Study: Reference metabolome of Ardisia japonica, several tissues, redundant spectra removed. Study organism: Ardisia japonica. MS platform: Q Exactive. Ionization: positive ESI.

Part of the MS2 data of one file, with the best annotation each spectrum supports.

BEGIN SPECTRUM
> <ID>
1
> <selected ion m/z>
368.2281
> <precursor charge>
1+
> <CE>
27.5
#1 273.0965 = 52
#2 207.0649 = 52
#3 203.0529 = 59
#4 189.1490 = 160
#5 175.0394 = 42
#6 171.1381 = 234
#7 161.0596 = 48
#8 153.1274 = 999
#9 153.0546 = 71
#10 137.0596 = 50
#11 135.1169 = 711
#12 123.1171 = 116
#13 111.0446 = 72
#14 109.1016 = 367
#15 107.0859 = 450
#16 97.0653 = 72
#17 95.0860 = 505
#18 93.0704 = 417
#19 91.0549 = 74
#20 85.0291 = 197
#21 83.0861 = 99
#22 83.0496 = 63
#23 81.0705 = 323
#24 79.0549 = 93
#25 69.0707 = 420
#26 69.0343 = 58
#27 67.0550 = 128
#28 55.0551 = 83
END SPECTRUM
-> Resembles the [M+NH4]+ spectrum of 2-[(2E)-4-hydroxy-3,7-dimethylocta-2,6-dienoxy]-6-(hydroxymethyl)oxane-3,4,5-triol (CC(C)=CCC(O)C(C)=CCOC1OC(CO)C(O)C(O)C1O, m/z 350.2173); the precursor differs by +H2O. Ion formula C16H34NO8+. The link is tentative.
Assigned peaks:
  171.1381 = C10H19O2+
  153.1274 = C10H17O+
  135.1169 = C10H15+
  123.1171 = C9H15+
  109.1016 = C8H13+
  107.0859 = C8H11+
  97.0653 = C6H9O+
  95.0860 = C7H11+
  93.0704 = C7H9+
  91.0549 = C7H7+
  85.0291 = C4H5O2+
  83.0496 = C5H7O+
  81.0705 = C6H9+
  79.0549 = C6H7+
  69.0707 = C5H9+
  69.0343 = C4H5O+
  67.0550 = C5H7+
  55.0551 = C4H7+

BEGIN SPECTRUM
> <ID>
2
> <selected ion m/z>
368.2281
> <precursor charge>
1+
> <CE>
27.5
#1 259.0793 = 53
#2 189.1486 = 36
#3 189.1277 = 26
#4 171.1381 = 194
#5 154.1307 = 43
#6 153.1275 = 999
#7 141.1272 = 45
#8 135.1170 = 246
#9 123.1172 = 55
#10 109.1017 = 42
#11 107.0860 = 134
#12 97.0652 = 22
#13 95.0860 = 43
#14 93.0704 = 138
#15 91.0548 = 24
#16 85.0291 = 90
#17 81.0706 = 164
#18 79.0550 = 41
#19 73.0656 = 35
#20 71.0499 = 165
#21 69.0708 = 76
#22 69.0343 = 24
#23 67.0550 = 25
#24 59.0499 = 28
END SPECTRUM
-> C16H34NO8+; most likely C16H30O8 as [M+NH4]+. No structure assigned.
Assigned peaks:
  171.1381 = C10H19O2+
  153.1275 = C10H17O+
  141.1272 = C9H17O+
  135.1170 = C10H15+
  123.1172 = C9H15+
  109.1017 = C8H13+
  107.0860 = C8H11+
  95.0860 = C7H11+
  93.0704 = C7H9+
  85.0291 = C4H5O2+
  81.0706 = C6H9+
  79.0550 = C6H7+
  71.0499 = C4H7O+
  69.0708 = C5H9+

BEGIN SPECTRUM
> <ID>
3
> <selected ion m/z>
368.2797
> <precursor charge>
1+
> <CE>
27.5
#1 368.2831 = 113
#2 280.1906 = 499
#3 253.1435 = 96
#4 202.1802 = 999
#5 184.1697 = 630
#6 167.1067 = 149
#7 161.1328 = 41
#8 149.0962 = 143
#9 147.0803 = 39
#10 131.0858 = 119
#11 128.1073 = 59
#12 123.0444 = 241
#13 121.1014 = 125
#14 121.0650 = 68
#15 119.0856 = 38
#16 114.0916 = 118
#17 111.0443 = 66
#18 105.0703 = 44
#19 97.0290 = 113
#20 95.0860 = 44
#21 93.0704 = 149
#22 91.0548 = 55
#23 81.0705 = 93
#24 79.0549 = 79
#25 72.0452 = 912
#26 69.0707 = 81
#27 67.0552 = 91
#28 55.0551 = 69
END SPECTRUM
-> Composition C21H38NO4+; not identified further.
Assigned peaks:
  368.2831 = C21H38NO4+ (precursor)
  280.1906 = C16H26NO3+
  253.1435 = C14H21O4+
  202.1802 = C11H24NO2+
  184.1697 = C11H22NO+
  167.1067 = C10H15O2+
  161.1328 = C12H17+
  149.0962 = C10H13O+
  131.0858 = C10H11+
  128.1073 = C7H14NO+
  123.0444 = C7H7O2+
  121.1014 = C9H13+
  121.0650 = C8H9O+
  114.0916 = C6H12NO+
  111.0443 = C6H7O2+
  105.0703 = C8H9+
  97.0290 = C5H5O2+
  95.0860 = C7H11+
  93.0704 = C7H9+
  91.0548 = C7H7+
  81.0705 = C6H9+
  79.0549 = C6H7+
  72.0452 = C3H6NO+
  69.0707 = C5H9+
  67.0552 = C5H7+
  55.0551 = C4H7+

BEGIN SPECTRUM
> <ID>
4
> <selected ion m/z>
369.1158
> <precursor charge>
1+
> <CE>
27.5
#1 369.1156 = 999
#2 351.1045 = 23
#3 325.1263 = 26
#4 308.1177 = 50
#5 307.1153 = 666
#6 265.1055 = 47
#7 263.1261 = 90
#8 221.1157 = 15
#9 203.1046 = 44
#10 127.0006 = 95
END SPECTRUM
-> C15H22NaO9+; most likely C15H22O9 as [M+Na]+. No structure assigned.
Assigned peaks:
  369.1156 = C15H22NaO9+ (precursor)
  307.1153 = C14H20NaO6+
  265.1055 = C12H18NaO5+
  263.1261 = C13H20NaO4+
  203.1046 = C11H16NaO2+
  127.0006 = C3H4NaO4+

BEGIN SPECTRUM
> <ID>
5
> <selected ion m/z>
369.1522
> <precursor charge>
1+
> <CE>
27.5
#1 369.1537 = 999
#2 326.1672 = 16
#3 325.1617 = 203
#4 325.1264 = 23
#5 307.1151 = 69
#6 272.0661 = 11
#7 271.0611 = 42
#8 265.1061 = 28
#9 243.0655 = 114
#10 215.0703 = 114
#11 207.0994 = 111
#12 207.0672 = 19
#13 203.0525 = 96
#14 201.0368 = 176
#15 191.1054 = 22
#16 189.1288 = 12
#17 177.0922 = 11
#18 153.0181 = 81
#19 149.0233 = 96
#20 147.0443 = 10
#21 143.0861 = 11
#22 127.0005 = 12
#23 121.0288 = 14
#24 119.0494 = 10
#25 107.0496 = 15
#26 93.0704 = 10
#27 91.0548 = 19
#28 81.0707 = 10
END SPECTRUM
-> C16H26NaO8+; most likely C16H26O8 as [M+Na]+. No structure assigned.
Assigned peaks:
  369.1537 = C16H26NaO8+ (precursor)
  325.1617 = C15H26NaO6+
  325.1264 = C14H22NaO7+
  307.1151 = C14H20NaO6+
  215.0703 = C13H11O3+
  207.0994 = C10H16NaO3+
  203.0525 = C6H12NaO6+
  201.0368 = C6H10NaO6+
  153.0181 = C7H5O4+
  149.0233 = C8H5O3+
  147.0443 = C9H7O2+
  143.0861 = C11H11+
  127.0005 = C3H4NaO4+
  121.0288 = C7H5O2+
  119.0494 = C8H7O+
  107.0496 = C7H7O+
  93.0704 = C7H9+
  91.0548 = C7H7+
  81.0707 = C6H9+

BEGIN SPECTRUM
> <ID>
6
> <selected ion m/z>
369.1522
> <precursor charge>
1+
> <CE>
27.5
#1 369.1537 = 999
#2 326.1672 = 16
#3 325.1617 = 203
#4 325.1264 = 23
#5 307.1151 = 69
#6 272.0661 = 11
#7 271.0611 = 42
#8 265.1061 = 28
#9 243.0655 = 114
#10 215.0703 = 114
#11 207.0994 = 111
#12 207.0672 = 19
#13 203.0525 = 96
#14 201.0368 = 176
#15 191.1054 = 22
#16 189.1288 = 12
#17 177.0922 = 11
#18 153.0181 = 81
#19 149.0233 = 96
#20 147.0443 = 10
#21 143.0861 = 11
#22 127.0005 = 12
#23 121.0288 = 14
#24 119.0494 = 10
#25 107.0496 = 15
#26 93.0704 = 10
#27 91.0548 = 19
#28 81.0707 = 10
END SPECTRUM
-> C16H26NaO8+; most likely C16H26O8 as [M+Na]+. No structure assigned.
Assigned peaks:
  369.1537 = C16H26NaO8+ (precursor)
  325.1617 = C15H26NaO6+
  325.1264 = C14H22NaO7+
  307.1151 = C14H20NaO6+
  215.0703 = C13H11O3+
  207.0994 = C10H16NaO3+
  203.0525 = C6H12NaO6+
  201.0368 = C6H10NaO6+
  153.0181 = C7H5O4+
  149.0233 = C8H5O3+
  147.0443 = C9H7O2+
  143.0861 = C11H11+
  127.0005 = C3H4NaO4+
  121.0288 = C7H5O2+
  119.0494 = C8H7O+
  107.0496 = C7H7O+
  93.0704 = C7H9+
  91.0548 = C7H7+
  81.0707 = C6H9+

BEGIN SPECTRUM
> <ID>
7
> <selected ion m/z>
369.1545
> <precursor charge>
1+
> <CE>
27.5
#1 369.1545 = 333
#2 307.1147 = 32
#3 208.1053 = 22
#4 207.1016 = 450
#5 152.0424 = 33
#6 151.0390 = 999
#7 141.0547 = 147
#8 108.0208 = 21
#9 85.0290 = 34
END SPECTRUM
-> Tentative composition C18H25O8+.
Assigned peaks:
  369.1545 = C18H25O8+ (precursor)
  207.1016 = C12H15O3+
  151.0390 = C8H7O3+
  141.0547 = C7H9O3+
Chance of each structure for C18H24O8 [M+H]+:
  4-Hydroxy-3-prenylbenzoic acid glucoside, CC(C)=CCc1cc(C(=O)O)ccc1OC1OC(CO)C(O)C(O)C1O 0.12
  none of these 0.88

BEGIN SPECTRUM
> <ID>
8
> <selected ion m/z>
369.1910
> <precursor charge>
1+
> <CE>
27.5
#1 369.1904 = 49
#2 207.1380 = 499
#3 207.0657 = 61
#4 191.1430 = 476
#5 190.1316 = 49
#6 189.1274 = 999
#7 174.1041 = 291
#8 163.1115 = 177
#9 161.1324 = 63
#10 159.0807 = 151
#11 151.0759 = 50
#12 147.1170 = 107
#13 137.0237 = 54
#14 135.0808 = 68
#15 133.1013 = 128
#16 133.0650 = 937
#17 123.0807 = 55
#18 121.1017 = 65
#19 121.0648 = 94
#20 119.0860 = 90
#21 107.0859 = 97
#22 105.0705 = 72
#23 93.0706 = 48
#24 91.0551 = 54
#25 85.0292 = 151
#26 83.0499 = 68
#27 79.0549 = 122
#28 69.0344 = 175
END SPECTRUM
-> Composition C19H29O7+; not identified further.
Assigned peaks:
  369.1904 = C19H29O7+ (precursor)
  207.1380 = C13H19O2+
  207.0657 = C11H11O4+
  191.1430 = C13H19O+
  189.1274 = C13H17O+
  174.1041 = C12H14O+•
  163.1115 = C11H15O+
  161.1324 = C12H17+
  159.0807 = C11H11O+
  151.0759 = C9H11O2+
  147.1170 = C11H15+
  137.0237 = C7H5O3+
  135.0808 = C9H11O+
  133.1013 = C10H13+
  133.0650 = C9H9O+
  123.0807 = C8H11O+
  121.1017 = C9H13+
  121.0648 = C8H9O+
  119.0860 = C9H11+
  107.0859 = C8H11+
  105.0705 = C8H9+
  93.0706 = C7H9+
  91.0551 = C7H7+
  85.0292 = C4H5O2+
  83.0499 = C5H7O+
  79.0549 = C6H7+
  69.0344 = C4H5O+

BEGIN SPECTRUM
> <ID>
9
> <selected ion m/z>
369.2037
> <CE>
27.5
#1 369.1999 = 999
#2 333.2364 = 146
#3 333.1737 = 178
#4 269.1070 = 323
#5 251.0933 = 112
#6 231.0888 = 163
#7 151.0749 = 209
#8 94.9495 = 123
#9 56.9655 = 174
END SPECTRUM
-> No annotation.

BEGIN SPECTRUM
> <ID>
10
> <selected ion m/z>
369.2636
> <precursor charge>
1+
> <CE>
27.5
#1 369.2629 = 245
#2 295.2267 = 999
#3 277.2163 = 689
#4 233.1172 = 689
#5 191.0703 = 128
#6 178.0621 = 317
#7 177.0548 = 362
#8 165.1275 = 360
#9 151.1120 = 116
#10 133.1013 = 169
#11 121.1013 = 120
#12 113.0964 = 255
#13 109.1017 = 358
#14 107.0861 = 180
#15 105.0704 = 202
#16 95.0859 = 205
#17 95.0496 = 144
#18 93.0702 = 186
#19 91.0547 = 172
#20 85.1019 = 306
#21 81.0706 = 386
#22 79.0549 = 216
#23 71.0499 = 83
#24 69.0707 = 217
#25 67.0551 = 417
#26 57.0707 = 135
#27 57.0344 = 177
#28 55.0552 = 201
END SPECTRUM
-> Composition C21H37O5+; not identified further.
Assigned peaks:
  369.2629 = C21H37O5+ (precursor)
  295.2267 = C18H31O3+
  277.2163 = C18H29O2+
  191.0703 = C11H11O3+
  178.0621 = C10H10O3+•
  177.0548 = C10H9O3+
  165.1275 = C11H17O+
  151.1120 = C10H15O+
  133.1013 = C10H13+
  121.1013 = C9H13+
  113.0964 = C7H13O+
  109.1017 = C8H13+
  107.0861 = C8H11+
  105.0704 = C8H9+
  95.0859 = C7H11+
  95.0496 = C6H7O+
  93.0702 = C7H9+
  91.0547 = C7H7+
  85.1019 = C6H13+
  81.0706 = C6H9+
  79.0549 = C6H7+
  71.0499 = C4H7O+
  69.0707 = C5H9+
  67.0551 = C5H7+
  57.0707 = C4H9+
  57.0344 = C3H5O+
  55.0552 = C4H7+

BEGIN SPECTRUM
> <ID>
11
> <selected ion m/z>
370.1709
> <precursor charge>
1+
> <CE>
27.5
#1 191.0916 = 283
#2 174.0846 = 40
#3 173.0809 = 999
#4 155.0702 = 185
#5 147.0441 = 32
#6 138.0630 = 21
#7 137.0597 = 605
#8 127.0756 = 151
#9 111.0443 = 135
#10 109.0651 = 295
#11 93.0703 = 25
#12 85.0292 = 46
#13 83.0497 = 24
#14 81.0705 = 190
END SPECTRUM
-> C14H28NO10+; most likely C14H24O10 as [M+NH4]+. No structure assigned.
Assigned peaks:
  191.0916 = C8H15O5+
  173.0809 = C8H13O4+
  155.0702 = C8H11O3+
  137.0597 = C8H9O2+
  127.0756 = C7H11O2+
  111.0443 = C6H7O2+
  109.0651 = C7H9O+
  85.0292 = C4H5O2+
  81.0705 = C6H9+

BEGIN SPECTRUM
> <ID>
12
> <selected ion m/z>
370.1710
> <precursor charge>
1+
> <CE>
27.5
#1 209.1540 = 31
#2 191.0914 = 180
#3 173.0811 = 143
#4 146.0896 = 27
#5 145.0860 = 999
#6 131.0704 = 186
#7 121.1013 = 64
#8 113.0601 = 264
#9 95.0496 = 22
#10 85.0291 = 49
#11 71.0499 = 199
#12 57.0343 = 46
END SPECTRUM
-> C14H28NO10+; most likely C14H24O10 as [M+NH4]+. No structure assigned.
Assigned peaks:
  191.0914 = C8H15O5+
  173.0811 = C8H13O4+
  145.0860 = C7H13O3+
  131.0704 = C6H11O3+
  121.1013 = C9H13+
  113.0601 = C6H9O2+
  85.0291 = C4H5O2+
  71.0499 = C4H7O+
  57.0343 = C3H5O+

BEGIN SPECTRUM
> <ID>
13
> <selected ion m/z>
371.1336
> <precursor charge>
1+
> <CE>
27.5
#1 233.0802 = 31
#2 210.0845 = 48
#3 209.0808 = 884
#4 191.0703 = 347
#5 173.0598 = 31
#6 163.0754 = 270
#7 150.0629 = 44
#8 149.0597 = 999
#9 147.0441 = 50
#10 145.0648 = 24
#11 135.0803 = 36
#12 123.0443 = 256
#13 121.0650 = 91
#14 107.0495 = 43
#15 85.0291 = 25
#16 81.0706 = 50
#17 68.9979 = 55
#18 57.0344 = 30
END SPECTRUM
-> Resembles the [M+H]+ spectrum of 2-Acetyl-5-hydroxy-3-methylphenyl beta-D-glucopyranoside (CC(=O)c1c(C)cc(O)cc1OC1OC(CO)C(O)C(O)C1O, m/z 329.1231); the precursor differs by +C2H2O. So [M+H]+ of C17H22O9. Treat the relationship as a lead only.
Assigned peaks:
  209.0808 = C11H13O4+
  191.0703 = C11H11O3+
  163.0754 = C10H11O2+
  149.0597 = C9H9O2+
  145.0648 = C10H9O+
  135.0803 = C9H11O+
  121.0650 = C8H9O+
  107.0495 = C7H7O+
  85.0291 = C4H5O2+

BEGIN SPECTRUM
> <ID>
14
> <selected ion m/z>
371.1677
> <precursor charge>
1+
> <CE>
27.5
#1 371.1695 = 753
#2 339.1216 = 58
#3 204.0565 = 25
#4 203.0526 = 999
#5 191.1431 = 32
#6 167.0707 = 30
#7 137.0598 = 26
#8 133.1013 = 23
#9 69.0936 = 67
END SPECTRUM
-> C16H28NaO8+; most likely C16H28O8 as [M+Na]+. No structure assigned.
Assigned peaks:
  371.1695 = C16H28NaO8+ (precursor)
  203.0526 = C6H12NaO6+

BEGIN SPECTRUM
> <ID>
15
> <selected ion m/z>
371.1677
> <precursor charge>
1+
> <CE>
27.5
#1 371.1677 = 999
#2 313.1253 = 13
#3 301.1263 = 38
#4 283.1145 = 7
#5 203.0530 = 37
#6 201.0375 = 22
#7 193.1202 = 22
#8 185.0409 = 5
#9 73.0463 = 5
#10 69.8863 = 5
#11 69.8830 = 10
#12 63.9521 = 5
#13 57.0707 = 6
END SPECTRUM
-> C16H28NaO8+; most likely C16H28O8 as [M+Na]+. No structure assigned.
Assigned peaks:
  371.1677 = C16H28NaO8+ (precursor)
  313.1253 = C13H22NaO7+
  301.1263 = C12H22NaO7+
  283.1145 = C12H20NaO6+
  203.0530 = C6H12NaO6+
  201.0375 = C6H10NaO6+
  193.1202 = C10H18NaO2+
  57.0707 = C4H9+

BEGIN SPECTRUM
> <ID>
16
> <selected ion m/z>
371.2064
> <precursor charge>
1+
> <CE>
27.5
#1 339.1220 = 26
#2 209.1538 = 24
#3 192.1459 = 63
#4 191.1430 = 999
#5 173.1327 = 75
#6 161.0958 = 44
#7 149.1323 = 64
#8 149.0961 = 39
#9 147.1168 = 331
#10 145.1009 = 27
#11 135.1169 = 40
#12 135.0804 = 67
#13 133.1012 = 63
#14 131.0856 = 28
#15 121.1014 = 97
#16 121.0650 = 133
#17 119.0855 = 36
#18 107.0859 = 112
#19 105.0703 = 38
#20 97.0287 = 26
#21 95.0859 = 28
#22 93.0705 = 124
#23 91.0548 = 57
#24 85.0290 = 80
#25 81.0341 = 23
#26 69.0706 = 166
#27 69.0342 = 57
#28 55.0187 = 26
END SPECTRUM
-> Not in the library, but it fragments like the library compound (CC(=O)CCC1=C(C)C(OC2OC(CO)C(O)C(O)C2O)C(O)CC1(C)C) offset by -18.0106 = -H2O. That gives C19H31O7+. The scaffold is a hypothesis.
Assigned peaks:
  209.1538 = C13H21O2+
  191.1430 = C13H19O+
  173.1327 = C13H17+
  149.1323 = C11H17+
  149.0961 = C10H13O+
  147.1168 = C11H15+
  135.1169 = C10H15+
  135.0804 = C9H11O+
  133.1012 = C10H13+
  131.0856 = C10H11+
  121.1014 = C9H13+
  121.0650 = C8H9O+
  119.0855 = C9H11+
  107.0859 = C8H11+
  105.0703 = C8H9+
  97.0287 = C5H5O2+
  95.0859 = C7H11+
  93.0705 = C7H9+
  91.0548 = C7H7+
  85.0290 = C4H5O2+

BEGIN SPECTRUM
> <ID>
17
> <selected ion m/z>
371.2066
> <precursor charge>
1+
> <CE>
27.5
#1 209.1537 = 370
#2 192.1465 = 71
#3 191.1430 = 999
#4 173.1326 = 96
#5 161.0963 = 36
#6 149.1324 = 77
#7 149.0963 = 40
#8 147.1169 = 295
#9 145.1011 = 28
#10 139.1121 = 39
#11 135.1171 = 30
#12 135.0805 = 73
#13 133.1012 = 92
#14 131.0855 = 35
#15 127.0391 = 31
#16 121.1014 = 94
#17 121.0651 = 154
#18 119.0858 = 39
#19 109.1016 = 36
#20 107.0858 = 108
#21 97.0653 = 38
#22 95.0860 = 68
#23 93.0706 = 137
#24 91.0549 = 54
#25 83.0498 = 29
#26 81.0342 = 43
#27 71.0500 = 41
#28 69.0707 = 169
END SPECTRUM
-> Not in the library, but it fragments like 2-Cyclohexen-1-one, 3-[3-(beta-D-glucopyranosyloxy)butyl]-2,4,4-trimethyl- (CC(CC=C1C(C)C(=O)CCC1(C)C)OC1OC(CO)C(O)C(O)C1O) offset by -2.0157 = -H2. Likely C19H30O7, observed as [M+H]+. The link is tentative.
Assigned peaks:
  209.1537 = C13H21O2+
  191.1430 = C13H19O+
  173.1326 = C13H17+
  161.0963 = C11H13O+
  149.1324 = C11H17+
  149.0963 = C10H13O+
  147.1169 = C11H15+
  145.1011 = C11H13+
  139.1121 = C9H15O+
  135.1171 = C10H15+
  135.0805 = C9H11O+
  133.1012 = C10H13+
  131.0855 = C10H11+
  127.0391 = C6H7O3+
  121.1014 = C9H13+
  121.0651 = C8H9O+
  119.0858 = C9H11+
  109.1016 = C8H13+
  107.0858 = C8H11+
  97.0653 = C6H9O+
  95.0860 = C7H11+
  93.0706 = C7H9+
  91.0549 = C7H7+
  81.0342 = C5H5O+

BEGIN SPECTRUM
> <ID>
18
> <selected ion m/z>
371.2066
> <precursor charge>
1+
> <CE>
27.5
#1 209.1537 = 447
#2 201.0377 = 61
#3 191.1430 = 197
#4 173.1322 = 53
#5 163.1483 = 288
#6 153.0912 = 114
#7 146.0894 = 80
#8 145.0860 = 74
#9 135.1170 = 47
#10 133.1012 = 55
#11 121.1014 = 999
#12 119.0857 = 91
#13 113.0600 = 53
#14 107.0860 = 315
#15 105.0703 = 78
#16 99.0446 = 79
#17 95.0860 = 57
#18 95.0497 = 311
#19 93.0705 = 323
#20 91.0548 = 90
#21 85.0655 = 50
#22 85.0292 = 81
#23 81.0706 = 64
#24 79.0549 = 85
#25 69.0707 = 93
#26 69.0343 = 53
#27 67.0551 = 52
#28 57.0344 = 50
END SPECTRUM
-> Composition C19H31O7+; not identified further.
Assigned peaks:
  209.1537 = C13H21O2+
  191.1430 = C13H19O+
  173.1322 = C13H17+
  163.1483 = C12H19+
  153.0912 = C9H13O2+
  145.0860 = C7H13O3+
  135.1170 = C10H15+
  133.1012 = C10H13+
  121.1014 = C9H13+
  119.0857 = C9H11+
  113.0600 = C6H9O2+
  107.0860 = C8H11+
  105.0703 = C8H9+
  99.0446 = C5H7O2+
  95.0860 = C7H11+
  95.0497 = C6H7O+
  93.0705 = C7H9+
  91.0548 = C7H7+
  85.0655 = C5H9O+
  85.0292 = C4H5O2+
  81.0706 = C6H9+
  79.0549 = C6H7+
  69.0707 = C5H9+
  69.0343 = C4H5O+
  67.0551 = C5H7+
  57.0344 = C3H5O+

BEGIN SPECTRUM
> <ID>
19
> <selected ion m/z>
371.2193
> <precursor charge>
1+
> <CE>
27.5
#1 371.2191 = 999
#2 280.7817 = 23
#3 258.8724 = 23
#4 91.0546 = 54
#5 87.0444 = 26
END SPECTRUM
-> Composition C21H32NaO4+; not identified further.
Assigned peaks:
  371.2191 = C21H32NaO4+ (precursor)
  91.0546 = C7H7+
  87.0444 = C4H7O2+

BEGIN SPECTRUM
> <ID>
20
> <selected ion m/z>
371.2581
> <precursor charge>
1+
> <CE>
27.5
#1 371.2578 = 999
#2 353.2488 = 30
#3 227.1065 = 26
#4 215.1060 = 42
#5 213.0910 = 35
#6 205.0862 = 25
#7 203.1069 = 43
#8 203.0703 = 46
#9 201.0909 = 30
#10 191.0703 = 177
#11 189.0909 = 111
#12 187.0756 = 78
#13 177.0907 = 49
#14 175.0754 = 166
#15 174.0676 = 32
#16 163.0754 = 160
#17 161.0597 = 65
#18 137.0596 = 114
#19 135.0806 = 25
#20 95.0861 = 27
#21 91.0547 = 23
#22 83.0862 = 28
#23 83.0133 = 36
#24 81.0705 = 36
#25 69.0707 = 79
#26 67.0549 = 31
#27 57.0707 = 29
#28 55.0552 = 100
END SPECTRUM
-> Composition C24H35O3+; not identified further.
Assigned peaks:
  371.2578 = C24H35O3+ (precursor)
  353.2488 = C24H33O2+
  227.1065 = C15H15O2+
  215.1060 = C14H15O2+
  213.0910 = C14H13O2+
  205.0862 = C12H13O3+
  203.1069 = C13H15O2+
  203.0703 = C12H11O3+
  201.0909 = C13H13O2+
  191.0703 = C11H11O3+
  189.0909 = C12H13O2+
  187.0756 = C12H11O2+
  177.0907 = C11H13O2+
  175.0754 = C11H11O2+
  174.0676 = C11H10O2+•
  163.0754 = C10H11O2+
  161.0597 = C10H9O2+
  137.0596 = C8H9O2+
  135.0806 = C9H11O+
  95.0861 = C7H11+
  91.0547 = C7H7+
  83.0862 = C6H11+
  83.0133 = C4H3O2+
  81.0705 = C6H9+
  69.0707 = C5H9+
  67.0549 = C5H7+
  57.0707 = C4H9+
  55.0552 = C4H7+

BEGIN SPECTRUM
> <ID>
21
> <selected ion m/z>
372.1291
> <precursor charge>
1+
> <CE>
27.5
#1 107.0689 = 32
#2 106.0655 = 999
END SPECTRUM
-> C16H22NO9+; most likely C16H21NO9 as [M+H]+. No structure assigned.
Assigned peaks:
  106.0655 = C7H8N+
Chance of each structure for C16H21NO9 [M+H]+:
  Nc1ccccc1COC1OC(COC(=O)CC(=O)O)C(O)C(O)C1O (in silico) 0.16
  O=C(O)CC(=O)Nc1ccccc1COC1OC(CO)C(O)C(O)C1O 0.08
  none of these 0.76

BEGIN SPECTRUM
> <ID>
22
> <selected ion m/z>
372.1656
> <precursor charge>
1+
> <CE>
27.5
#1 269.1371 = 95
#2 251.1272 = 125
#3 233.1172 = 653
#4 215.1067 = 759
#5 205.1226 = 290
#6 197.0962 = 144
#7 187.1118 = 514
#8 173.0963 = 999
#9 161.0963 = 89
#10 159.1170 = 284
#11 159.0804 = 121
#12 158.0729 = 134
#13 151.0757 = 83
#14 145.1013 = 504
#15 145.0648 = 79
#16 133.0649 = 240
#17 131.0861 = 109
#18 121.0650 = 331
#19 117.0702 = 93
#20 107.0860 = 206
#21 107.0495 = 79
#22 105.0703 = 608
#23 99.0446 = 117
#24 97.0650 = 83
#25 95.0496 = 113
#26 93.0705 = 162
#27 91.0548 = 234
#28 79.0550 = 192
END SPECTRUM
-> C17H26NO8+; most likely C17H22O8 as [M+NH4]+. No structure assigned.
Assigned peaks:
  251.1272 = C14H19O4+
  233.1172 = C14H17O3+
  215.1067 = C14H15O2+
  205.1226 = C13H17O2+
  197.0962 = C14H13O+
  187.1118 = C13H15O+
  173.0963 = C12H13O+
  161.0963 = C11H13O+
  159.1170 = C12H15+
  159.0804 = C11H11O+
  158.0729 = C11H10O+•
  151.0757 = C9H11O2+
  145.1013 = C11H13+
  145.0648 = C10H9O+
  133.0649 = C9H9O+
  131.0861 = C10H11+
  121.0650 = C8H9O+
  117.0702 = C9H9+
  107.0860 = C8H11+
  107.0495 = C7H7O+
  105.0703 = C8H9+
  99.0446 = C5H7O2+
  97.0650 = C6H9O+
  95.0496 = C6H7O+
  93.0705 = C7H9+
  91.0548 = C7H7+
  79.0550 = C6H7+
